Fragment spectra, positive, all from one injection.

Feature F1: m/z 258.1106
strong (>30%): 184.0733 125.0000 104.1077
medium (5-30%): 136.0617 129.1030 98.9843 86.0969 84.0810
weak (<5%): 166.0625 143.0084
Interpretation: Composition C8H21NO6P+; not identified further. Likely class: Glycerophospholipids. RT 19 s.
Annotated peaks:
  m/z 84.0810 C5H10N+
  m/z 86.0969 C5H12N+
  m/z 98.9843 H4O4P+
  m/z 104.1077 C5H14NO+
  m/z 125.0000 C2H6O4P+
  m/z 143.0084 C2H8O5P+
  m/z 166.0625 C5H13NO3P+ (C3H8O3 lost)
  m/z 184.0733 C5H15NO4P+ (C3H6O2 lost)

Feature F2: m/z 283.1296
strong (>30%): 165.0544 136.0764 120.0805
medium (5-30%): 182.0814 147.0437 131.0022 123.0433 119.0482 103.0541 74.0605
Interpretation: Likely formula C13H18N2O5 ([M+H]+, ion C13H19N2O5+). Likely class: Carboxylic acids and derivatives. RT 29 s.
Annotated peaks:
  m/z 74.0605 C3H8NO+
  m/z 103.0541 C8H7+
  m/z 119.0482 C8H7O+
  m/z 123.0433 C7H7O2+
  m/z 136.0764 C8H10NO+
  m/z 147.0437 C9H7O2+
  m/z 165.0544 C9H9O3+
  m/z 182.0814 C9H12NO3+
Candidates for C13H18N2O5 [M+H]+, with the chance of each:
  Thr-Tyr, CC(O)C(N)C(=O)NC(Cc1ccc(O)cc1)C(=O)O 0.11
  none of these 0.89

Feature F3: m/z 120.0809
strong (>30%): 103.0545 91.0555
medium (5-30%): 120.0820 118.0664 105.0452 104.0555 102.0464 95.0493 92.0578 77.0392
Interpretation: Composition C8H10N+; not identified further. RT 33 s.
Annotated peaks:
  m/z 77.0392 C6H5+ (C2H5N lost)
  m/z 91.0555 C7H7+ (CH3N lost)
  m/z 103.0545 C8H7+ (NH3 lost)

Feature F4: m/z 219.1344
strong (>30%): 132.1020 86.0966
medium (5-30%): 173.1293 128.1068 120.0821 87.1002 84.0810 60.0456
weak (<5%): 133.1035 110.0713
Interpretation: Likely formula C9H18N2O4 ([M+H]+, ion C9H19N2O4+). Likely class: Carboxylic acids and derivatives. RT 36 s.
Annotated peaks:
  m/z 60.0456 C2H6NO+
  m/z 84.0810 C5H10N+
  m/z 86.0966 C5H12N+
  m/z 128.1068 C7H14NO+ (C2H5NO3 lost)
  m/z 132.1020 C6H14NO2+ (C3H5NO2 lost)
  m/z 173.1293 C8H17N2O2+ (CH2O2 lost)
Candidates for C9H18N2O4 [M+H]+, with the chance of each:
  Serylleucine, CC(C)CC(NC(=O)C(N)CO)C(=O)O 0.30
  Ser-Ile, CCC(C)C(NC(=O)C(N)CO)C(=O)O 0.06
  none of these 0.64

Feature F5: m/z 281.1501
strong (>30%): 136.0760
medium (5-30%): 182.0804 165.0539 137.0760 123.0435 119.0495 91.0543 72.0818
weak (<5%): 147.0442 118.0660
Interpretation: Likely formula C14H20N2O4 ([M+H]+, ion C14H21N2O4+). Likely class: Carboxylic acids and derivatives. RT 41 s.
Annotated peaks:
  m/z 72.0818 C4H10N+
  m/z 91.0543 C7H7+
  m/z 119.0495 C8H7O+
  m/z 123.0435 C7H7O2+
  m/z 136.0760 C8H10NO+
  m/z 147.0442 C9H7O2+
  m/z 165.0539 C9H9O3+
  m/z 182.0804 C9H12NO3+ (C5H9NO lost)
Candidates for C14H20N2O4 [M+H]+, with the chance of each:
  CCCC(N)C(=O)NC(Cc1ccc(O)cc1)C(=O)O 0.11
  Tyrosyl-Valine, CC(C)C(NC(=O)C(N)Cc1ccc(O)cc1)C(=O)O 0.05
  CCC(CN)C(=O)NC(Cc1ccc(O)cc1)C(=O)O 0.03
  none of these 0.81

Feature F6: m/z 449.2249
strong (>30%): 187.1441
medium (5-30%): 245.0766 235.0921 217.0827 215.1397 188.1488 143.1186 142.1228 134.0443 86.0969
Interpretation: Likely formula C18H32N4O9 ([M+H]+, ion C18H33N4O9+). Likely class: Polypeptides. RT 42 s.
Annotated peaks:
  m/z 86.0969 C5H12N+
  m/z 134.0443 C4H8NO4+
  m/z 142.1228 C8H16NO+
  m/z 143.1186 C7H15N2O+
  m/z 187.1441 C9H19N2O2+
  m/z 215.1397 C10H19N2O3+
  m/z 217.0827 C8H13N2O5+
  m/z 235.0921 C8H15N2O6+
  m/z 245.0766 C9H13N2O6+
Candidates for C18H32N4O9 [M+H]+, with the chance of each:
  CC(C)CC(NC(=O)C(N)C(C)O)C(=O)NC(C(=O)NC(CC(=O)O)C(=O)O)C(C)O (in silico) 0.11
  CCC(C)C(NC(=O)C(N)C(C)O)C(=O)NC(C(=O)NC(CC(=O)O)C(=O)O)C(C)O (in silico) 0.07
  none of these 0.82

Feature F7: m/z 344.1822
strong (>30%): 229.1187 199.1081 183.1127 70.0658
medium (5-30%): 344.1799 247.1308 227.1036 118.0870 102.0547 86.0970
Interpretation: Likely formula C15H25N3O6 ([M+H]+, ion C15H26N3O6+). RT 48 s.
Annotated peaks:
  m/z 70.0658 C4H8N+
  m/z 86.0970 C5H12N+
  m/z 102.0547 C4H8NO2+
  m/z 118.0870 C5H12NO2+
  m/z 183.1127 C9H15N2O2+
  m/z 199.1081 C9H15N2O3+
  m/z 227.1036 C10H15N2O4+
  m/z 229.1187 C10H17N2O4+
  m/z 344.1799 precursor
Candidates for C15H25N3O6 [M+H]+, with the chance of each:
  Pro-Glu-Val, CC(C)C(NC(=O)C(CCC(=O)O)NC(=O)C1CCCN1)C(=O)O 0.20
  none of these 0.80

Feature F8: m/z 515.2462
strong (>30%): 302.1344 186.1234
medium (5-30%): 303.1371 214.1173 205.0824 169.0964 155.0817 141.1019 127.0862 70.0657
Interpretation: Likely formula C21H34N6O9 ([M+H]+, ion C21H35N6O9+). Likely class: Carboxylic acids and derivatives. RT 48 s.
Annotated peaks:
  m/z 70.0657 C4H8N+
  m/z 127.0862 C6H11N2O+
  m/z 141.1019 C7H13N2O+
  m/z 155.0817 C7H11N2O2+
  m/z 169.0964 C8H13N2O2+
  m/z 186.1234 C8H16N3O2+
  m/z 214.1173 C9H16N3O3+
Candidates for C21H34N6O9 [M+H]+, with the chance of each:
  CC(C)C(NC(=O)C(N)CC(N)=O)C(=O)N1CCCC1C(=O)NCC(=O)NC(CCC(=O)O)C(=O)O (in silico) 0.21
  none of these 0.79

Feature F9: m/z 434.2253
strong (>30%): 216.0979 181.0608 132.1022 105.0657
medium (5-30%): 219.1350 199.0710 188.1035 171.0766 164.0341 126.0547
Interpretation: Likely formula C17H31N5O8 ([M+H]+, ion C17H32N5O8+). Likely class: Polypeptides. RT 54 s.
Annotated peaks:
  m/z 105.0657 C3H9N2O2+
  m/z 126.0547 C6H8NO2+
  m/z 132.1022 C6H14NO2+
  m/z 164.0341 C8H6NO3+
  m/z 171.0766 C7H11N2O3+
  m/z 181.0608 C8H9N2O3+
  m/z 188.1035 C7H14N3O3+
  m/z 199.0710 C8H11N2O4+
  m/z 216.0979 C8H14N3O4+
Candidates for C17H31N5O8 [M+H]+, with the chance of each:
  CC(C)CC(NC(=O)C(CO)NC(=O)C(CCC(N)=O)NC(=O)C(N)CO)C(=O)O (in silico) 0.15
  none of these 0.85

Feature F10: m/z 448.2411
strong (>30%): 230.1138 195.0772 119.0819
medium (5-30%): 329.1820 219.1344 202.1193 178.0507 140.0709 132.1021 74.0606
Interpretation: Likely formula C18H33N5O8 ([M+H]+, ion C18H34N5O8+). RT 62 s.
Annotated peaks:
  m/z 74.0606 C3H8NO+
  m/z 119.0819 C4H11N2O2+
  m/z 132.1021 C6H14NO2+
  m/z 140.0709 C7H10NO2+
  m/z 178.0507 C9H8NO3+
  m/z 195.0772 C9H11N2O3+
  m/z 202.1193 C8H16N3O3+
  m/z 219.1344 C9H19N2O4+
  m/z 230.1138 C9H16N3O4+
  m/z 329.1820 C14H25N4O5+
Candidates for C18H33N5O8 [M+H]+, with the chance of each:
  CC(C)CC(NC(=O)C(CO)NC(=O)C(CCC(N)=O)NC(=O)C(N)C(C)O)C(=O)O (in silico) 0.15
  CCC(C)C(NC(=O)C(CO)NC(=O)C(CCC(N)=O)NC(=O)C(N)C(C)O)C(=O)O (in silico) 0.05
  none of these 0.80

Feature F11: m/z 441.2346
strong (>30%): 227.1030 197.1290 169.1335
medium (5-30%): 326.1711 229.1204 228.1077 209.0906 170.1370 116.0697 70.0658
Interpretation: Likely formula C20H32N4O7 ([M+H]+, ion C20H33N4O7+). Likely class: Polypeptides. RT 70 s.
Annotated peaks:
  m/z 70.0658 C4H8N+
  m/z 116.0697 C5H10NO2+
  m/z 169.1335 C9H17N2O+
  m/z 197.1290 C10H17N2O2+
  m/z 209.0906 C10H13N2O3+
  m/z 227.1030 C10H15N2O4+
  m/z 326.1711 C15H24N3O5+
Candidates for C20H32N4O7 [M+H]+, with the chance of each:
  CC(C)C(NC(=O)C1CCCN1)C(=O)NC(CCC(=O)O)C(=O)N1CCCC1C(=O)O (in silico) 0.22
  none of these 0.78

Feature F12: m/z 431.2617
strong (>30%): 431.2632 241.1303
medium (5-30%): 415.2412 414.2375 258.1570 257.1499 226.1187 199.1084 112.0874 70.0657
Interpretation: Likely formula C18H34N6O6 ([M+H]+, ion C18H35N6O6+). Likely class: Polypeptides. RT 112 s.
Annotated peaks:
  m/z 70.0657 C4H8N+
  m/z 112.0874 C5H10N3+
  m/z 199.1084 C9H15N2O3+
  m/z 226.1187 C10H16N3O3+
  m/z 257.1499 C12H21N2O4+
  m/z 414.2375 C18H32N5O6+ (NH3 lost)
  m/z 431.2632 precursor

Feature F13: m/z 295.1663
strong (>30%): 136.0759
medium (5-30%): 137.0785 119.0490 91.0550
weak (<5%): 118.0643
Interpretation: [M+H]+ of C15H22N2O4: H-Tyr-Leu-OH, CC(C)CC(NC(=O)C(N)Cc1ccc(O)cc1)C(=O)O, or an isomer much like it. Likely class: Carboxylic acids and derivatives. RT 130 s.
Annotated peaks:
  m/z 91.0550 C7H7+
  m/z 119.0490 C8H7O+
  m/z 136.0759 C8H10NO+
Candidates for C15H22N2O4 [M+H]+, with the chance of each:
  H-Tyr-Leu-OH, CC(C)CC(NC(=O)C(N)Cc1ccc(O)cc1)C(=O)O 0.41
  H-Tyr-Ile-OH, CCC(C)C(NC(=O)C(N)Cc1ccc(O)cc1)C(=O)O 0.09
  none of these 0.50

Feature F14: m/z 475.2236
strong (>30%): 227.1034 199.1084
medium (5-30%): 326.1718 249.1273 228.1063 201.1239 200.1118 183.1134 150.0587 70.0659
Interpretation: Likely formula C20H34N4O7S ([M+H]+, ion C20H35N4O7S+). Likely class: Polypeptides. RT 142 s.
Annotated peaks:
  m/z 70.0659 C4H8N+
  m/z 150.0587 C5H12NO2S+
  m/z 183.1134 C9H15N2O2+
  m/z 199.1084 C9H15N2O3+
  m/z 201.1239 C9H17N2O3+
Candidates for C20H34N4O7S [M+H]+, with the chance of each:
  CSCCC(NC(=O)C(NC(=O)C(CCC(=O)O)NC(=O)C1CCCN1)C(C)C)C(=O)O (in silico) 0.23
  none of these 0.77

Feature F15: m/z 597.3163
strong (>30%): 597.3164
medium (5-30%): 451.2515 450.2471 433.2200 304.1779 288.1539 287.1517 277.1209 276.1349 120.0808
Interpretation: Likely formula C29H40N8O6 ([M+H]+, ion C29H41N8O6+). Likely class: Polypeptides. RT 165 s.
Candidates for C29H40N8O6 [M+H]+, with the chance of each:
  N=C(N)NCCCC(NC(=O)C(N)Cc1ccccc1)C(=O)NC(CCC(N)=O)C(=O)NC(Cc1ccccc1)C(=O)O (in silico) 0.23
  none of these 0.77

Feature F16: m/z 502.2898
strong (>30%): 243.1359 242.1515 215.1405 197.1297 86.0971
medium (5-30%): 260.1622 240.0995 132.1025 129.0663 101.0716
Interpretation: Composition C22H40N5O8+; not identified further. RT 171 s.
Annotated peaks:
  m/z 86.0971 C5H12N+
  m/z 101.0716 C4H9N2O+
  m/z 129.0663 C5H9N2O2+
  m/z 132.1025 C6H14NO2+

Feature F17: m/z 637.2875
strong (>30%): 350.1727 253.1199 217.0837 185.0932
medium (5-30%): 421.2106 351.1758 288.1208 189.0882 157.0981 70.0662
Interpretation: Likely formula C28H40N6O11 ([M+H]+, ion C28H41N6O11+). Likely class: Polypeptides. RT 179 s.
Annotated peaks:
  m/z 70.0662 C4H8N+
  m/z 157.0981 C7H13N2O2+
  m/z 185.0932 C8H13N2O3+
Candidates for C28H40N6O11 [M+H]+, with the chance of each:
  CC(NC(=O)C(CC(=O)O)NC(=O)C(N)C(C)O)C(=O)N1CCCC1C(=O)NC(CO)C(=O)NC(Cc1ccccc1)C(=O)O (in silico) 0.10
  none of these 0.90

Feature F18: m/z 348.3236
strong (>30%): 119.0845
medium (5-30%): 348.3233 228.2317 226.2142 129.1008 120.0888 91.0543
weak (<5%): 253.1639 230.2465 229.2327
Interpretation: Composition C23H42NO+; not identified further. Likely class: Benzene and substituted derivatives. RT 321 s.
Annotated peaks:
  m/z 91.0543 C7H7+
  m/z 119.0845 C9H11+
  m/z 226.2142 C14H28NO+
  m/z 228.2317 C14H30NO+
  m/z 348.3233 precursor

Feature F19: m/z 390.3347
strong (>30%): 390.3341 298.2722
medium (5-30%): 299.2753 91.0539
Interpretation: Likely formula C25H44NO2 ([M]+, ion C25H44NO2+). RT 354 s.
Annotated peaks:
  m/z 91.0539 C7H7+
  m/z 298.2722 C18H36NO2+ (C7H8 lost)
  m/z 390.3341 precursor
Candidates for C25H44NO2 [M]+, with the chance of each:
  C[N+](C)(CCCCCCCCCCCCCCCC(=O)O)Cc1ccccc1 (in silico) 0.18
  benzyl-bis(2-hydroxyethyl)-tetradec-13-enylazanium, C=CCCCCCCCCCCCC[N+](CCO)(CCO)Cc1ccccc1 0.07
  none of these 0.75

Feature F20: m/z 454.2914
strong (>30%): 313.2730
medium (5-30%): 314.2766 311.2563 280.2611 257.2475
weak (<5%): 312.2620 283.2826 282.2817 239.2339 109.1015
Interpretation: Composition C21H45NO7P+; not identified further. Likely class: Glycerophospholipids. RT 381 s.
Annotated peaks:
  m/z 257.2475 C16H33O2+
  m/z 280.2611 C18H34NO+
  m/z 311.2563 C19H35O3+
  m/z 313.2730 C19H37O3+

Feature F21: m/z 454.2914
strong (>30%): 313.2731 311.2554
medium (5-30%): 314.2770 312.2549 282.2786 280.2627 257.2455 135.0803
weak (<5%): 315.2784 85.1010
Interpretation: Lipid LPE 16:0 (C21H44NO7P, [M+H]+); chains and positions are not fixed. RT 381 s.
Annotated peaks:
  m/z 85.1010 C6H13+
  m/z 135.0803 C9H11O+
  m/z 257.2455 C16H33O2+
  m/z 280.2627 C18H34NO+
  m/z 282.2786 C18H36NO+
  m/z 311.2554 C19H35O3+
  m/z 312.2549 C18H34NO3+
  m/z 313.2731 C19H37O3+

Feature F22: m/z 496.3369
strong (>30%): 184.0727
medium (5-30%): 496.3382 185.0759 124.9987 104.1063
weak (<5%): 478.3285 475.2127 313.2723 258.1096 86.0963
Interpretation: Composition C24H51NO7P+; not identified further. Likely class: Glycerophospholipids. RT 391 s.
Annotated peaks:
  m/z 104.1063 C5H14NO+
  m/z 124.9987 C2H6O4P+
  m/z 184.0727 C5H15NO4P+
  m/z 313.2723 C19H37O3+
  m/z 496.3382 precursor

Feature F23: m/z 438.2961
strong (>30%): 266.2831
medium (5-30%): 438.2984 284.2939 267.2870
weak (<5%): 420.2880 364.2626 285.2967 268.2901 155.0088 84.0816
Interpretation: Likely formula C21H44NO6P ([M+H]+, ion C21H45NO6P+). Likely class: Glycerophospholipids. RT 394 s.
Annotated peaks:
  m/z 266.2831 C18H36N+
  m/z 284.2939 C18H38NO+
  m/z 438.2984 precursor

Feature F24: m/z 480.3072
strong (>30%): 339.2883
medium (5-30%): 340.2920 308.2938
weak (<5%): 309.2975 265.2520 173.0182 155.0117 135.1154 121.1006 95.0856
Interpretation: Likely formula C23H46NO7P ([M+H]+, ion C23H47NO7P+). Likely class: Glycerophospholipids. RT 399 s.
Annotated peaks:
  m/z 308.2938 C20H38NO+
  m/z 339.2883 C21H39O3+

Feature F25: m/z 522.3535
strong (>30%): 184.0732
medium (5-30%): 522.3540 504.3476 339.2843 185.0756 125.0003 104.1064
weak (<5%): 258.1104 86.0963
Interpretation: Composition C26H53NO7P+; not identified further. Likely class: Glycerophospholipids. RT 401 s.
Annotated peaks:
  m/z 104.1064 C5H14NO+
  m/z 125.0003 C2H6O4P+
  m/z 504.3476 C26H51NO6P+ (H2O lost)
  m/z 522.3540 precursor

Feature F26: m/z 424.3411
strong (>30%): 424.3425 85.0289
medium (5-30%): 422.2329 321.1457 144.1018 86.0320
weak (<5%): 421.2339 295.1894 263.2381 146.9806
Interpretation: Composition C25H46NO4+; not identified further. Likely class: Fatty Acyls. RT 411 s.
Annotated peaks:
  m/z 85.0289 C4H5O2+
  m/z 144.1018 C7H14NO2+
  m/z 263.2381 C18H31O+
  m/z 295.1894 C17H27O4+
  m/z 424.3425 precursor

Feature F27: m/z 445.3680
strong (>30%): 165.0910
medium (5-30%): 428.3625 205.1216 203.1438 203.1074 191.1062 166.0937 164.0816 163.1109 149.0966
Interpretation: Composition C29H49O3+; not identified further. Likely class: Prenol lipids. RT 538 s.
Annotated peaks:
  m/z 149.0966 C10H13O+
  m/z 163.1109 C11H15O+
  m/z 165.0910 C10H13O2+
  m/z 191.1062 C12H15O2+
  m/z 203.1074 C13H15O2+
  m/z 203.1438 C14H19O+
  m/z 205.1216 C13H17O2+
Candidates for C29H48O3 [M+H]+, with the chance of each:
  Cc1c(C)c2c(c(C)c1O)CC(=O)C(C)(CCCC(C)CCCC(C)CCCC(C)C)O2 0.07
  Cc1c(C)c2c(c(C)c1O)CCC(C)(CCCC(C)CCCC(C)CCCC(C)C=O)O2 (in silico) 0.05
  none of these 0.88

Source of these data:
Source: Mus musculus
Instrument: impact
Preparation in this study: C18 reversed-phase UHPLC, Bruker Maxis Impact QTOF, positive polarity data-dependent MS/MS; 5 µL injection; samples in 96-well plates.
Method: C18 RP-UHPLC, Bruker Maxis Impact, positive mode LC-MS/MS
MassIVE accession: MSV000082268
